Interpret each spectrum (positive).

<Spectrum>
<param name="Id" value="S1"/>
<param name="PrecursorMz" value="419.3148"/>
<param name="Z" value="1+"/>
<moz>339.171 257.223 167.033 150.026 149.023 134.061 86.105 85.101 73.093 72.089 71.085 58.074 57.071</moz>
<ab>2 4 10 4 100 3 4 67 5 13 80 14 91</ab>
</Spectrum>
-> C26H42O4, seen as [M+H]+. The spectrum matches Diisononyl phthalate, CC(C)CCCCCCOC(=O)c1ccccc1C(=O)OCCCCCCC(C)C (MSI level 2). A positional isomer or stereoisomer could give the same spectrum. Observed at 22.1 min.
Peak formulas, by exact mass: 149.023 = C8H5O3+ | 85.101 = C6H13+ | 71.085 = C5H11+ | 57.071 = C4H9+

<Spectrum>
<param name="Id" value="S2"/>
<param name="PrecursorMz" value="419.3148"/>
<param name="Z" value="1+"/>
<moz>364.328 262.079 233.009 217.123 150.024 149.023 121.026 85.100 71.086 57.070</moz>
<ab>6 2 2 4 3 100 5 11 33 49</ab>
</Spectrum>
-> Neutral formula C26H42O4 ([M+H]+); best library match Diisononyl phthalate, SMILES CC(C)CCCCCCOC(=O)c1ccccc1C(=O)OCCCCCCC(C)C. A positional isomer or stereoisomer could give the same spectrum. Observed at 22.1 min.
Peak formulas, by exact mass: 149.023 = C8H5O3+ | 71.086 = C5H11+ | 57.070 = C4H9+

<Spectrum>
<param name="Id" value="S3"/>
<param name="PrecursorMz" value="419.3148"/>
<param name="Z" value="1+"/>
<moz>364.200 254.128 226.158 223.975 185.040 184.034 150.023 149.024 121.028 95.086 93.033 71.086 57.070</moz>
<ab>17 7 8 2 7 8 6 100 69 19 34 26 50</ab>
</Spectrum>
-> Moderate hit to Diisononyl phthalate, CC(C)CCCCCCOC(=O)c1ccccc1C(=O)OCCCCCCC(C)C; C26H42O4 as [M+H]+. The formula is firmer than the structure. Observed at 22.1 min.
Peak formulas, by exact mass: 149.024 = C8H5O3+ | 121.028 = C7H5O2+ | 93.033 = C6H5O+ | 71.086 = C5H11+ | 57.070 = C4H9+

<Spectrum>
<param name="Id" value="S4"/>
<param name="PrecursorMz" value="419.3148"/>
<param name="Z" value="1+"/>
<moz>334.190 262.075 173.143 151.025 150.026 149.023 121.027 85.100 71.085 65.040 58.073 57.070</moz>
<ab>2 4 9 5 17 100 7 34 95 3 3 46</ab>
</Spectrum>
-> C26H42O4, seen as [M+H]+. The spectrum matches Diisononyl phthalate, CC(C)CCCCCCOC(=O)c1ccccc1C(=O)OCCCCCCC(C)C (MSI level 2). A positional isomer or stereoisomer could give the same spectrum. Observed at 22.2 min.
Peak formulas, by exact mass: 149.023 = C8H5O3+ | 85.100 = C6H13+ | 71.085 = C5H11+ | 57.070 = C4H9+

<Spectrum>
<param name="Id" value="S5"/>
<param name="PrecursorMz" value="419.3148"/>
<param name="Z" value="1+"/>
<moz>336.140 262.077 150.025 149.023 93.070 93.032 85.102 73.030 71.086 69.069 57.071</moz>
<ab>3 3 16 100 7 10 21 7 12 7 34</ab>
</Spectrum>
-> C26H42O4, [M+H]+: Diisononyl phthalate or an isomer (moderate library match). CC(C)CCCCCCOC(=O)c1ccccc1C(=O)OCCCCCCC(C)C. Observed at 22.2 min.
Peak formulas, by exact mass: 149.023 = C8H5O3+ | 85.102 = C6H13+ | 71.086 = C5H11+ | 57.071 = C4H9+

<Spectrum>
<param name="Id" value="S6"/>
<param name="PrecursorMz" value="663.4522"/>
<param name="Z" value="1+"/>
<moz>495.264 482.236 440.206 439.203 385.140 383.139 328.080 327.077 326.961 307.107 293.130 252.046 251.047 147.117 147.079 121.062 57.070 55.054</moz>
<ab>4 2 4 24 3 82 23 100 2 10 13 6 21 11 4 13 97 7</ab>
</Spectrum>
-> Ion C42H64O4P+, likely [M+H]+ of C42H63O4P; structure open. Likely class: Organic phosphoric acids and derivatives. (p = 0.96). Observed at 22.2 min.
Peak formulas, by exact mass: 439.203 = C26H32O4P+ | 327.077 = C18H16O4P+ | 293.130 = C16H22O3P+ | 251.047 = C12H12O4P+ | 147.117 = C11H15+ | 57.070 = C4H9+ | 55.054 = C4H7+
Structure candidates for C42H63O4P [M+H]+, most likely first: Tris(2,4-di-tert-butylphenyl)phosphate, CC(C)(C)c1ccc(OP(=O)(Oc2ccc(C(C)(C)C)cc2C(C)(C)C)Oc2ccc(C(C)(C)C)cc2C(C)(C)C)c(C(C)(C)C)c1 (0.46) | tris[2-(2,4,4-trimethylpentan-2-yl)phenyl] phosphate, CC(C)(C)CC(C)(C)c1ccccc1OP(=O)(Oc1ccccc1C(C)(C)CC(C)(C)C)Oc1ccccc1C(C)(C)CC(C)(C)C (0.05) | not listed (0.49)

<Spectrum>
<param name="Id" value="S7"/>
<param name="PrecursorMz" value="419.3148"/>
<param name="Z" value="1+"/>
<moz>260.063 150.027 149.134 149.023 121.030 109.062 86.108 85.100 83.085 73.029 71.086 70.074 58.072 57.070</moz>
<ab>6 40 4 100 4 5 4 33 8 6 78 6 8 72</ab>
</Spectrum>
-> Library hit: Diisononyl phthalate; C26H42O4; [M+H]+; CC(C)CCCCCCOC(=O)c1ccccc1C(=O)OCCCCCCC(C)C. The spectrum does not separate it from Maxacalcitol (C=C1C(=CC=C2CCCC3(C)C2CCC3C(C)OCCC(C)(C)O)CC(O)CC1O). Observed at 22.3 min.
Peak formulas, by exact mass: 149.023 = C8H5O3+ | 85.100 = C6H13+ | 71.086 = C5H11+ | 57.070 = C4H9+

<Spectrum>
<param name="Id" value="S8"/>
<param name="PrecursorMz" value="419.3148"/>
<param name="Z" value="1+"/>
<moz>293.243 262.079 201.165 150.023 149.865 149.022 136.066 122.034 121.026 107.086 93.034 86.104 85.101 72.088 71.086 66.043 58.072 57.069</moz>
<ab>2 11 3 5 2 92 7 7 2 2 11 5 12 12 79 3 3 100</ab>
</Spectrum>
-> Neutral formula C26H42O4 ([M+H]+); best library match Diisononyl phthalate, SMILES CC(C)CCCCCCOC(=O)c1ccccc1C(=O)OCCCCCCC(C)C. No standard was run, so an isomer is possible. Observed at 22.3 min.
Peak formulas, by exact mass: 93.034 = C6H5O+ | 85.101 = C6H13+ | 71.086 = C5H11+ | 57.069 = C4H9+

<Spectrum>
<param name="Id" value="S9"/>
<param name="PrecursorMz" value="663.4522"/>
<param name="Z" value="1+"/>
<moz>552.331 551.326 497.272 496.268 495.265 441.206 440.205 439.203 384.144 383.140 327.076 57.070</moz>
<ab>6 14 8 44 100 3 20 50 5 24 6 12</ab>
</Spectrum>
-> Unassigned. Observed at 22.3 min.

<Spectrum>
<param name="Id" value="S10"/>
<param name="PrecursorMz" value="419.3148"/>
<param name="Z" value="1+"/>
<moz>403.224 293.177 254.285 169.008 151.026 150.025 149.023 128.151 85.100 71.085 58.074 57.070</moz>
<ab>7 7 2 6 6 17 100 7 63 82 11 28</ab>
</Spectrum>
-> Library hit: Diisononyl phthalate; C26H42O4; [M+H]+; CC(C)CCCCCCOC(=O)c1ccccc1C(=O)OCCCCCCC(C)C. The isomer Maxacalcitol (C=C1C(=CC=C2CCCC3(C)C2CCC3C(C)OCCC(C)(C)O)CC(O)CC1O) fits about as well. Observed at 22.4 min.
Peak formulas, by exact mass: 149.023 = C8H5O3+ | 85.100 = C6H13+ | 71.085 = C5H11+ | 57.070 = C4H9+

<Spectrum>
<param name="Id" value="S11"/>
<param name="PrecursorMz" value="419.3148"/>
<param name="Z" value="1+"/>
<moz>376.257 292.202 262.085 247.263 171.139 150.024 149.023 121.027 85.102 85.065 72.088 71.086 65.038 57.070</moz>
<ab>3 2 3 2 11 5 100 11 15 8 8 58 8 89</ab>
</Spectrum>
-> [M+H]+, C26H42O4, CC(C)CCCCCCOC(=O)c1ccccc1C(=O)OCCCCCCC(C)C, Diisononyl phthalate [level 2] A positional isomer or stereoisomer could give the same spectrum. Observed at 22.5 min.
Peak formulas, by exact mass: 149.023 = C8H5O3+ | 85.102 = C6H13+ | 71.086 = C5H11+ | 65.038 = C5H5+ | 57.070 = C4H9+

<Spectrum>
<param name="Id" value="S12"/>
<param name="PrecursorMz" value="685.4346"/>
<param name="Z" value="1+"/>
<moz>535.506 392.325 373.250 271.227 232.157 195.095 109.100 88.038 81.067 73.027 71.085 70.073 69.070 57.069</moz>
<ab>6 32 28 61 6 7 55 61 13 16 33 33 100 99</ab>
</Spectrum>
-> Ion C42H63NaO4P+, likely [M+Na]+ of C42H63O4P; structure open. This ion alone may not settle the call. (p = 0.90). Observed at 22.5 min.
Peak formulas, by exact mass: 71.085 = C5H11+ | 69.070 = C5H9+ | 57.069 = C4H9+

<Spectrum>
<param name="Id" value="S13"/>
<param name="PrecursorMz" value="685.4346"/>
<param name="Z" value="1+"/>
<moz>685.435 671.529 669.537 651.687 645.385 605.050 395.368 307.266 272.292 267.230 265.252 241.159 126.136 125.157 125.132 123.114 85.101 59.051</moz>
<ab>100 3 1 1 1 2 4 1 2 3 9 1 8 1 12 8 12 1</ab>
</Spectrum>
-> Ion C42H63NaO4P+, likely [M+Na]+ of C42H63O4P; structure open. Likely class: Organic phosphoric acids and derivatives. This ion alone may not settle the call. (p = 0.91). Observed at 22.6 min.
Peak formulas, by exact mass: 685.435 = C42H63NaO4P+ (precursor) | 395.368 = C29H47+ | 241.159 = C17H21O+ | 125.132 = C9H17+ | 85.101 = C6H13+

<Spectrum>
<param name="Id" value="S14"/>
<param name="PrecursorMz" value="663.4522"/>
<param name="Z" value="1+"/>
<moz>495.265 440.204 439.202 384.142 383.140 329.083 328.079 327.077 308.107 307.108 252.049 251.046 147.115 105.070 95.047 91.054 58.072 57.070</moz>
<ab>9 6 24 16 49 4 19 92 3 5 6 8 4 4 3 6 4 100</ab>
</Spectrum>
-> Ion C42H64O4P+, likely [M+H]+ of C42H63O4P; structure open. (p = 0.96). Observed at 22.7 min.
Peak formulas, by exact mass: 495.265 = C30H40O4P+ | 439.202 = C26H32O4P+ | 383.140 = C22H24O4P+ | 307.108 = C16H20O4P+ | 251.046 = C12H12O4P+ | 105.070 = C8H9+ | 91.054 = C7H7+ | 57.070 = C4H9+
Structure candidates for C42H63O4P [M+H]+, most likely first: Tris(2,4-di-tert-butylphenyl)phosphate, CC(C)(C)c1ccc(OP(=O)(Oc2ccc(C(C)(C)C)cc2C(C)(C)C)Oc2ccc(C(C)(C)C)cc2C(C)(C)C)c(C(C)(C)C)c1 (0.47) | tris[2-(2,4,4-trimethylpentan-2-yl)phenyl] phosphate, CC(C)(C)CC(C)(C)c1ccccc1OP(=O)(Oc1ccccc1C(C)(C)CC(C)(C)C)Oc1ccccc1C(C)(C)CC(C)(C)C (0.05) | not listed (0.48)

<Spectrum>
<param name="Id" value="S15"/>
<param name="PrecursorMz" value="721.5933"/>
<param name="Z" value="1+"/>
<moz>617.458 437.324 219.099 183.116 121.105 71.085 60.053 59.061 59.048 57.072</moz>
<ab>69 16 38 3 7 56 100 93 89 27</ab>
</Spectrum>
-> No confident match or formula. Observed at 22.8 min.

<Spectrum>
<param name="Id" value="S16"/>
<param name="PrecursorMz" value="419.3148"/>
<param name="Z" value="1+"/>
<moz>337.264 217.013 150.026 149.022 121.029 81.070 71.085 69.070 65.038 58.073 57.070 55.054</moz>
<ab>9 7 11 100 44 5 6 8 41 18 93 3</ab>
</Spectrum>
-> C26H42O4, seen as [M+H]+. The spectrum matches Diisononyl phthalate, CC(C)CCCCCCOC(=O)c1ccccc1C(=O)OCCCCCCC(C)C (MSI level 2). A positional isomer or stereoisomer could give the same spectrum. Observed at 22.8 min.
Peak formulas, by exact mass: 121.029 = C7H5O2+ | 71.085 = C5H11+ | 65.038 = C5H5+ | 57.070 = C4H9+

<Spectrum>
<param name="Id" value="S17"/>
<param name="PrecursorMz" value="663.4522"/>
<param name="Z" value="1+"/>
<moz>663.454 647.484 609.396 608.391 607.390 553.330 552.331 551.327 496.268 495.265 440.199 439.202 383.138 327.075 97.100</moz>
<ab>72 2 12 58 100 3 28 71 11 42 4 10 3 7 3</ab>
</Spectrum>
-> Putatively Tris(2,4-di-tert-butylphenyl)phosphate (C42H63O4P, [M+H]+): CC(C)(C)c1ccc(OP(=O)(Oc2ccc(C(C)(C)C)cc2C(C)(C)C)Oc2ccc(C(C)(C)C)cc2C(C)(C)C)c(C(C)(C)C)c1 Stereochemistry is not determined. Observed at 22.8 min.
Peak formulas, by exact mass: 663.454 = C42H64O4P+ (precursor) | 607.390 = C38H56O4P+ | 551.327 = C34H48O4P+ | 495.265 = C30H40O4P+ | 439.202 = C26H32O4P+

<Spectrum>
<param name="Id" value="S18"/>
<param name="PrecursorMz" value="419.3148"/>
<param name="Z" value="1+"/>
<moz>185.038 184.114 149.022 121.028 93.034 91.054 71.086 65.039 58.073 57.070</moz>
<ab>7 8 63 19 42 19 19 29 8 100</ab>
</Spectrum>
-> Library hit: Diisononyl phthalate; C26H42O4; [M+H]+; c1(C(=O)OCCCCCCC(C)C)ccccc1C(=O)OCCCCCCC(C)C. Stereochemistry is not determined. Observed at 22.9 min.
Peak formulas, by exact mass: 121.028 = C7H5O2+ | 93.034 = C6H5O+ | 71.086 = C5H11+ | 65.039 = C5H5+ | 57.070 = C4H9+

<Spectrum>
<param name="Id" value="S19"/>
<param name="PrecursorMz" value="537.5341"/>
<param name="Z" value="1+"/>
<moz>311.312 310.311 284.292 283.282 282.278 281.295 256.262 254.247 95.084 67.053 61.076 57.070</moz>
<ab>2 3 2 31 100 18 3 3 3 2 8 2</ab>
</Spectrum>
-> Ion C34H69N2O2+, likely [M+H]+ of C34H68N2O2; structure open. (p = 0.98). Observed at 22.9 min.
Peak formulas, by exact mass: 282.278 = C18H36NO+ | 281.295 = C18H37N2+ | 61.076 = C2H9N2+
Structure candidates for C34H68N2O2 [M+H]+, most likely first: N-[2-(hexadecanoylamino)ethyl]hexadecanamide, CCCCCCCCCCCCCCCC(=O)NCCNC(=O)CCCCCCCCCCCCCCC (0.50) | not listed (0.50)

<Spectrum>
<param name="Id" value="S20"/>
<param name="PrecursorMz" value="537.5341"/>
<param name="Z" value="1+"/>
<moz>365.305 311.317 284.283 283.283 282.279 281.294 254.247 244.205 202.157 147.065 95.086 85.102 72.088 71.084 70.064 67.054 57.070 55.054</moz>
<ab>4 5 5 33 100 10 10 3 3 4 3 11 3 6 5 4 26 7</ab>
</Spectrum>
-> Ion C34H69N2O2+, likely [M+H]+ of C34H68N2O2; structure open. (p = 0.94). Observed at 22.9 min.
Peak formulas, by exact mass: 282.279 = C18H36NO+ | 85.102 = C6H13+ | 70.064 = C4H8N+ | 57.070 = C4H9+ | 55.054 = C4H7+
Structure candidates for C34H68N2O2 [M+H]+, most likely first: N-[2-(hexadecanoylamino)ethyl]hexadecanamide, CCCCCCCCCCCCCCCC(=O)NCCNC(=O)CCCCCCCCCCCCCCC (0.50) | not listed (0.50)

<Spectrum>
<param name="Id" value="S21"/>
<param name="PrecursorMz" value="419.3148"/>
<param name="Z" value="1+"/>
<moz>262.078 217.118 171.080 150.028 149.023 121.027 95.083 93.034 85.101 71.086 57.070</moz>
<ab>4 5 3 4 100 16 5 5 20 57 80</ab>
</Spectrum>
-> [M+H]+, C26H42O4, C(CCCCOC(=O)c1ccccc1C(=O)OCCCCCCC(C)C)CC(C)C, Diisononyl phthalate [level 2] Isomers are not excluded. Observed at 23.0 min.
Peak formulas, by exact mass: 149.023 = C8H5O3+ | 93.034 = C6H5O+ | 85.101 = C6H13+ | 71.086 = C5H11+ | 57.070 = C4H9+

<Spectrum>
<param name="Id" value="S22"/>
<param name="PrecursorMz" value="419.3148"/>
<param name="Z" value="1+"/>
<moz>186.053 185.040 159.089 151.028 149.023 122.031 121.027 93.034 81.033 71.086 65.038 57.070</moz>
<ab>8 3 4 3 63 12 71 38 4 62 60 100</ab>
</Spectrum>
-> [M+H]+ of Diisononyl phthalate (C26H42O4); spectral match. CC(C)CCCCCCOC(=O)c1ccccc1C(=O)OCCCCCCC(C)C Regioisomers cannot be ruled out by MS2. Observed at 23.0 min.
Peak formulas, by exact mass: 93.034 = C6H5O+ | 71.086 = C5H11+ | 65.038 = C5H5+ | 57.070 = C4H9+

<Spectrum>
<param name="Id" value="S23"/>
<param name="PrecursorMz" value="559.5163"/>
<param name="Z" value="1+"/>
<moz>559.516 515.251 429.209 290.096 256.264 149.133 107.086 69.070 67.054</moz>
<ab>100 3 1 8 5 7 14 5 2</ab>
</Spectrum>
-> The ion is C34H68N2NaO2+. This ion alone may not settle the call. (p = 0.90). Observed at 23.0 min.
Peak formulas, by exact mass: 559.516 = C34H68N2NaO2+ (precursor) | 256.264 = C16H34NO+ | 149.133 = C11H17+ | 107.086 = C8H11+ | 69.070 = C5H9+ | 67.054 = C5H7+

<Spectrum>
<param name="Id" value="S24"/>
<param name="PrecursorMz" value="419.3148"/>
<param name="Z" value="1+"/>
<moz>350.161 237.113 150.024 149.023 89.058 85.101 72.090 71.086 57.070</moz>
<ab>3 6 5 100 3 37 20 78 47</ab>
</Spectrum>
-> Formula only (level 4): C26H42O4, [M+H]+. Observed at 23.1 min.
Peak formulas, by exact mass: 237.113 = C13H17O4+ | 149.023 = C8H5O3+ | 85.101 = C6H13+ | 71.086 = C5H11+ | 57.070 = C4H9+

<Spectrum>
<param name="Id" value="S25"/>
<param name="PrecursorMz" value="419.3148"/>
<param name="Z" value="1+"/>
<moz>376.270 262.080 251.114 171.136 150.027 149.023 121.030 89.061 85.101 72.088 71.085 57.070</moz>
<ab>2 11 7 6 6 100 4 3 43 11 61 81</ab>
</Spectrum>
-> Level 2: Diisononyl phthalate | C26H42O4 | [M+H]+ | CC(C)CCCCCCOC(=O)c1ccccc1C(=O)OCCCCCCC(C)C Isomers are not excluded. Observed at 23.1 min.
Peak formulas, by exact mass: 149.023 = C8H5O3+ | 85.101 = C6H13+ | 71.085 = C5H11+ | 57.070 = C4H9+

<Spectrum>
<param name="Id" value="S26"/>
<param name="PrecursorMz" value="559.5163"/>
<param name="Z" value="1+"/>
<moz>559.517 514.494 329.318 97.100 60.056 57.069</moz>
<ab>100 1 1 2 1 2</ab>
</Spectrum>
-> Ion C34H68N2NaO2+, likely [M+Na]+ of C34H68N2O2; structure open. This ion alone may not settle the call. (p = 0.93). Observed at 23.1 min.
Peak formulas, by exact mass: 559.517 = C34H68N2NaO2+ (precursor) | 514.494 = C33H65NNaO+ | 97.100 = C7H13+ | 57.069 = C4H9+

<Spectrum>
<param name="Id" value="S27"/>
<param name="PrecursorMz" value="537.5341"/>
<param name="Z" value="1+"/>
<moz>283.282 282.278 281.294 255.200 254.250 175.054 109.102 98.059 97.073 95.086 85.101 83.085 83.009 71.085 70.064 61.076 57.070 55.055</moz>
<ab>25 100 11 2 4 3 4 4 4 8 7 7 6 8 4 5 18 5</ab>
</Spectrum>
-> The ion is C34H69N2O2+. (p = 1.00). Observed at 23.1 min.
Peak formulas, by exact mass: 282.278 = C18H36NO+ | 109.102 = C8H13+ | 95.086 = C7H11+ | 85.101 = C6H13+ | 83.085 = C6H11+ | 71.085 = C5H11+ | 70.064 = C4H8N+ | 61.076 = C2H9N2+ | 57.070 = C4H9+

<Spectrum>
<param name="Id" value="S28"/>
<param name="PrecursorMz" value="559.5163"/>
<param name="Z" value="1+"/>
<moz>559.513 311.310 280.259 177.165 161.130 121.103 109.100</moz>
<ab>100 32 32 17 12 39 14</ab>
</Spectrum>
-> No confident match or formula. Observed at 23.1 min.

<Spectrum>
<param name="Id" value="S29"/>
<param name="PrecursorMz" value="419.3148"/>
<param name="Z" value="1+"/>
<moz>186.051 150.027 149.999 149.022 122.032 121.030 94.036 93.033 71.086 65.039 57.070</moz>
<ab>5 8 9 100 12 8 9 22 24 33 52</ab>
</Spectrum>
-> Level 2: Diisononyl phthalate | C26H42O4 | [M+H]+ | c1ccc(C(=O)OCCCCCCC(C)C)c(C(=O)OCCCCCCC(C)C)c1 A positional isomer or stereoisomer could give the same spectrum. Observed at 23.2 min.
Peak formulas, by exact mass: 93.033 = C6H5O+ | 71.086 = C5H11+ | 65.039 = C5H5+ | 57.070 = C4H9+

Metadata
Organism: Tolypocladium inflatum
Mass spectrometer: 6545 Q-TOF LC/MS
Preparation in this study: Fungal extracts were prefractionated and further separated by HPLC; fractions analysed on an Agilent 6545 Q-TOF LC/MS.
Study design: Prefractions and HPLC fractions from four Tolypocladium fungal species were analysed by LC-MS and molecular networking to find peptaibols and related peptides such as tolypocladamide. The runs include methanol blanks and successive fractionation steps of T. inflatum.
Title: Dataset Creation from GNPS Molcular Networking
